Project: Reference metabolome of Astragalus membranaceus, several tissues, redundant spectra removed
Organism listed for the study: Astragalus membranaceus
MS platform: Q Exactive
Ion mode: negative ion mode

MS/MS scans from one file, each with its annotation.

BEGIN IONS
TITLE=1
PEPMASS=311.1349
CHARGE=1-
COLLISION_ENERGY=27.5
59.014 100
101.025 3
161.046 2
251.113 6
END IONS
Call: Ion formula C12H23O9-; adduct and structure open.
Peaks: 59.014: C2H3O2- | 251.113: C10H19O7- (C2H4O2 lost)

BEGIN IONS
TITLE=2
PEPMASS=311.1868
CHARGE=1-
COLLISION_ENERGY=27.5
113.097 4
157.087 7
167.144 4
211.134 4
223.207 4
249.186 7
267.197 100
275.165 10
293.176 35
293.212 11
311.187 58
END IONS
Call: Ion C17H27O5-, likely [M-H]- of C17H28O5; structure open.
Ranked candidates for C17H28O5 [M-H]-: 11-(2-hydroxy-3,4-dimethyl-5-oxofuran-2-yl)undecanoic acid, CC1=C(C)C(O)(CCCCCCCCCCC(=O)O)OC1=O 35% | none of these 65%
Peaks: 157.087: C8H13O3- (C9H14O2 lost) | 249.186: C16H25O2- (CH2O3 lost) | 267.197: C16H27O3- (CO2 lost) | 275.165: C17H23O3- (2 H2O lost) | 293.176: C17H25O4- (H2O lost) | 311.187: precursor

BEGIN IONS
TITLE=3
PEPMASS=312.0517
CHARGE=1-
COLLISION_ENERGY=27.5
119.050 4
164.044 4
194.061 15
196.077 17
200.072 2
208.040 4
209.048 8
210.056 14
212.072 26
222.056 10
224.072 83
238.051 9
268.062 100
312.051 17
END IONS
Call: Ion C16H10NO6-, likely [M-H]- of C16H11NO6; structure open.
Peaks: 194.061: C13H8NO- (C3H2O5 lost) | 196.077: C13H10NO- (C3O5 lost) | 210.056: C13H8NO2- (C3H2O4 lost) | 212.072: C13H10NO2- (C3O4 lost) | 222.056: C14H8NO2- (C2H2O4 lost) | 224.072: C14H10NO2- (C2O4 lost) | 238.051: C14H8NO3- (C2H2O3 lost) | 268.062: C15H10NO4- (CO2 lost) | 312.051: precursor

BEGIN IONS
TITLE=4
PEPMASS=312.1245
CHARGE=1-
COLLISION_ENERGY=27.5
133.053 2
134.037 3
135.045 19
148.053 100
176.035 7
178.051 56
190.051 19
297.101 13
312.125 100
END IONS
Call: [M-H]-, C18H19NO4, COc1cc(C=CC(=O)NCCc2ccc(O)cc2)ccc1O, feruloyltyramine [level 2]. Compound class: Benzenoids / Phenols.
Peaks: 135.045: C8H7O2- (C10H11NO2 lost) | 148.053: C9H8O2-• | 176.035: C9H6NO3- (C9H12O lost) | 178.051: C9H8NO3- (C9H10O lost) | 190.051: C10H8NO3- (piece *NC(=O)C=Cc1ccc(O)c(OC)c1) | 297.101: C17H15NO4-• | 312.125: precursor

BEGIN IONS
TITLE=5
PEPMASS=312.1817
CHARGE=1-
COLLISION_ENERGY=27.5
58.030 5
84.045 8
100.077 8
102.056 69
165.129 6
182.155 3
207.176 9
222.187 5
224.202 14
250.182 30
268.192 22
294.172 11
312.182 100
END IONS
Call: Ion C16H26NO5-, likely [M-H]- of C16H27NO5; structure open. Likely class: Carboxylic acids and derivatives.
Peaks: 58.030: C2H4NO- | 84.045: C4H6NO- | 100.077: C5H10NO- | 102.056: C4H8NO2- | 165.129: C11H17O- (C5H9NO4 lost) | 182.155: C11H20NO- (C5H6O4 lost) | 207.176: C14H23O- (C2H3NO4 lost) | 222.187: C14H24NO- (C2H2O4 lost) | 224.202: C14H26NO- (C2O4 lost) | 250.182: C15H24NO2- (CH2O3 lost) | 268.192: C15H26NO3- (CO2 lost) | 294.172: C16H24NO4- (H2O lost) | 312.182: precursor

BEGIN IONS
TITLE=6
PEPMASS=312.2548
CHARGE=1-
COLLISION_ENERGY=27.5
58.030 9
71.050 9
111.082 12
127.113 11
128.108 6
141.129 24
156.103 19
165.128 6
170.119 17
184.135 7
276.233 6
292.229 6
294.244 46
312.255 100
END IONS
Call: Ion formula C18H34NO3-; adduct and structure open. Likely class: Fatty Acyls.
Peaks: 58.030: C2H4NO- | 71.050: C4H7O- | 111.082: C7H11O- | 127.113: C8H15O- (C10H19NO2 lost) | 128.108: C7H14NO- (C11H20O2 lost) | 141.129: C9H17O- (C9H17NO2 lost) | 156.103: C8H14NO2- (C10H20O lost) | 165.128: C11H17O- (C7H17NO2 lost) | 170.119: C9H16NO2- (C9H18O lost) | 184.135: C10H18NO2- (C8H16O lost) | 276.233: C18H30NO- (2 H2O lost) | 294.244: C18H32NO2- (H2O lost) | 312.255: precursor

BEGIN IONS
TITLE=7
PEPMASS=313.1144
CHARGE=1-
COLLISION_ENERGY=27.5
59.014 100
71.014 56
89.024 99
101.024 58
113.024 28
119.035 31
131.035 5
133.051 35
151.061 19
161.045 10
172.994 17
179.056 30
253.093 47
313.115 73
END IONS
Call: Ion formula C11H21O10-; adduct and structure open.
Peaks: 59.014: C2H3O2- | 71.014: C3H3O2- | 89.024: C3H5O3- | 101.024: C4H5O3- | 113.024: C5H5O3- | 119.035: C4H7O4- (C7H14O6 lost) | 131.035: C5H7O4- (C6H14O6 lost) | 133.051: C5H9O4- (C6H12O6 lost) | 151.061: C5H11O5- (C6H10O5 lost) | 161.045: C6H9O5- (C5H12O5 lost) | 172.994: C2H5O9- (C9H16O lost) | 179.056: C6H11O6- (C5H10O4 lost) | 253.093: C9H17O8- (C2H4O2 lost) | 313.115: precursor

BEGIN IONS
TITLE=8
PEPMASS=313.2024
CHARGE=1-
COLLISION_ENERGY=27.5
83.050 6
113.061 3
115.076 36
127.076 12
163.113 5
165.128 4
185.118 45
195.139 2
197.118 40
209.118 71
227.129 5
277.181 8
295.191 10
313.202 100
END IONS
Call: Ion formula C17H29O5-; adduct and structure open. Likely class: Fatty Acyls.
Peaks: 83.050: C5H7O- | 113.061: C6H9O2- | 115.076: C6H11O2- (C11H18O3 lost) | 127.076: C7H11O2- (C10H18O3 lost) | 163.113: C11H15O- (C6H14O4 lost) | 165.128: C11H17O- (C6H12O4 lost) | 185.118: C10H17O3- (C7H12O2 lost) | 197.118: C11H17O3- (C6H12O2 lost) | 209.118: C12H17O3- (C5H12O2 lost) | 227.129: C12H19O4- (C5H10O lost) | 277.181: C17H25O3- (2 H2O lost) | 295.191: C17H27O4- (H2O lost) | 313.202: precursor

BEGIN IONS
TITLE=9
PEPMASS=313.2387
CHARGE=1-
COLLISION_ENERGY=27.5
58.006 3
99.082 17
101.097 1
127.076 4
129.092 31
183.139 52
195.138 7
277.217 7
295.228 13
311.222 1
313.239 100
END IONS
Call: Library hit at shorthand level: FA 18:1;O2 | C18H34O4 | [M-H]-. Only the carbons, unsaturation and extra oxygens of the chain are known. (fatty acid).
Peaks: 99.082: C6H11O- | 127.076: C7H11O2- (C11H22O2 lost) | 129.092: C7H13O2- (C11H20O2 lost) | 183.139: C11H19O2- (C7H14O2 lost) | 195.138: C12H19O2- (C6H14O2 lost) | 277.217: C18H29O2- (2 H2O lost) | 295.228: C18H31O3- (H2O lost) | 313.239: precursor

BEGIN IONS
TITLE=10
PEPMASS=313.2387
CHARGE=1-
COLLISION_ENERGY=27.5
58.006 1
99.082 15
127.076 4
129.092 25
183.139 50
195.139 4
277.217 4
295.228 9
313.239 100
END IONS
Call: [M-H]- of FA 18:1;O2, C18H34O4; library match, given at the level the spectrum supports. Class: fatty acid.
Peaks: 99.082: C6H11O- | 127.076: C7H11O2- (C11H22O2 lost) | 129.092: C7H13O2- (C11H20O2 lost) | 183.139: C11H19O2- (C7H14O2 lost) | 195.139: C12H19O2- (C6H14O2 lost) | 277.217: C18H29O2- (2 H2O lost) | 295.228: C18H31O3- (H2O lost) | 313.239: precursor

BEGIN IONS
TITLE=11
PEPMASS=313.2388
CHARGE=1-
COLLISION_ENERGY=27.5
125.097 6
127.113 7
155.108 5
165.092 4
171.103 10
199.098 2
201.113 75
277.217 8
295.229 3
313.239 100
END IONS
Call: Lipid FA 18:1;O2 (C18H34O4, [M-H]-), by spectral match. (fatty acid).
Peaks: 125.097: C8H13O- (C10H20O3 lost) | 127.113: C8H15O- (C10H18O3 lost) | 155.108: C9H15O2- (C9H18O2 lost) | 165.092: C10H13O2- (C8H20O2 lost) | 171.103: C9H15O3- (C9H18O lost) | 199.098: C10H15O4- (C8H18 lost) | 201.113: C10H17O4- (C8H16 lost) | 277.217: C18H29O2- (2 H2O lost) | 295.229: C18H31O3- (H2O lost) | 313.239: precursor

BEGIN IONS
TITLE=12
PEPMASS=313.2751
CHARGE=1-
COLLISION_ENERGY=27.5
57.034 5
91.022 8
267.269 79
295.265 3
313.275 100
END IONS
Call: Ion formula C19H37O3-; adduct and structure open.
Peaks: 57.034: C3H5O- | 267.269: C18H35O- (CH2O2 lost) | 295.265: C19H35O2- (H2O lost) | 313.275: precursor
